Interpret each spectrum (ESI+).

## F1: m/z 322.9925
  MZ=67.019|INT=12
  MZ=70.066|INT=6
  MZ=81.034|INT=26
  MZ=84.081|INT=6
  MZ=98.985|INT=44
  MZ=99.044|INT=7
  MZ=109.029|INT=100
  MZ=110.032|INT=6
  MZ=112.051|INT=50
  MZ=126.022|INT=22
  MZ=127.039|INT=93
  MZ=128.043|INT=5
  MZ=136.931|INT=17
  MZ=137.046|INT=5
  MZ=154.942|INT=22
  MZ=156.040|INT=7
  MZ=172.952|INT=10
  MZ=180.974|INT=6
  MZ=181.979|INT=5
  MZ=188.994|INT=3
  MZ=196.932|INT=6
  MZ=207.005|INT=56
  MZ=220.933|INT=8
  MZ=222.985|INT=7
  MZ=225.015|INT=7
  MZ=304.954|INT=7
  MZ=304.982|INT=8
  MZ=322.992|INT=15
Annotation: Peaks explained: 127.039 C6H7O3+, 109.029 C6H5O2+, 98.985 H4O4P+, 81.034 C5H5O+. Composition C6H13O11P2+; not identified further. Retention 0.9 min.
Possible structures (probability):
  Fosfructose, O=P(O)(O)OCC1OC(O)(COP(=O)(O)O)C(O)C1O as [M+H-H2O]+ 0.30
  1,6-di-O-phosphono-fructose, O=C(COP(=O)(O)O)C(O)C(O)C(O)COP(=O)(O)O as [M+H-H2O]+ 0.07
  O=P(O)(O)OCC1OC2(COP(=O)(O)O2)C(O)C1O as [M+H]+ 0.04
  none of these 0.59

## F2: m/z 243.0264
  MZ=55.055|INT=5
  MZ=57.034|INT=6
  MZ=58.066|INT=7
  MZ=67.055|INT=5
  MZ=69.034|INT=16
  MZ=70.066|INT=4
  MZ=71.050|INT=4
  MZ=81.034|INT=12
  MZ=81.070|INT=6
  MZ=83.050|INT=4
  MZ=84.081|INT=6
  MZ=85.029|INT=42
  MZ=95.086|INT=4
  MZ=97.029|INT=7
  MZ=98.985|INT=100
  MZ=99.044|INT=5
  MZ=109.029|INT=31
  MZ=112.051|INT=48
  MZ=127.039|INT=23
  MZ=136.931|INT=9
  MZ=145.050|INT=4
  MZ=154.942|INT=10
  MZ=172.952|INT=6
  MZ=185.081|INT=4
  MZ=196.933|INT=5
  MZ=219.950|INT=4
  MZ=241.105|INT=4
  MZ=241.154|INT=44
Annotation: Composition C6H12O8P+; not identified further. Another ion of the same compound would help confirm this. Retention 1.1 min.

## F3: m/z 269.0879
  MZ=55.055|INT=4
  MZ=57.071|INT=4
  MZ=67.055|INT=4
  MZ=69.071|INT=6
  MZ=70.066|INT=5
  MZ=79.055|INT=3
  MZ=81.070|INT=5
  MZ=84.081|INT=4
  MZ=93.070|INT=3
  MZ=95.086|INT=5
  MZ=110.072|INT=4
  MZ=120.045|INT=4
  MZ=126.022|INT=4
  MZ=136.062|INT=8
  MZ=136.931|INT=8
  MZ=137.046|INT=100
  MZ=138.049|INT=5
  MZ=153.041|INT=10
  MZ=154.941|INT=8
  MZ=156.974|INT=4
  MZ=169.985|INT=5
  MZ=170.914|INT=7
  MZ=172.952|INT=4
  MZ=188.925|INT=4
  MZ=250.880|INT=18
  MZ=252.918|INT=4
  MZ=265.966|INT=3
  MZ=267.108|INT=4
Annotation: Assigned ions: 153.041 C5H5N4O2+, 136.062 C4H10NO4+, 95.086 C7H11+, 81.070 C6H9+, 70.066 C4H8N+, 69.071 C5H9+. Ion C10H13N4O5+, likely [M+H]+ of C10H12N4O5; structure open. Retention 0.6 min.
Possible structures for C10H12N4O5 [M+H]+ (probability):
  Allopurinol riboside, OCC1OC(n2ncc3c(O)ncnc32)C(O)C1O 0.50
  Inosine, O=c1nc[nH]c2c1ncn2C1OC(CO)C(O)C1O 0.25
  none of these 0.25

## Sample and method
Source: Mus musculus
MS platform: Q Exactive
Latitude and longitude as deposited: 35.19 N, 97.44 W
Method: C8 column, positive mode, Q Exactive
Material: heart slices
Extract: methanol-water (1:1)
Project: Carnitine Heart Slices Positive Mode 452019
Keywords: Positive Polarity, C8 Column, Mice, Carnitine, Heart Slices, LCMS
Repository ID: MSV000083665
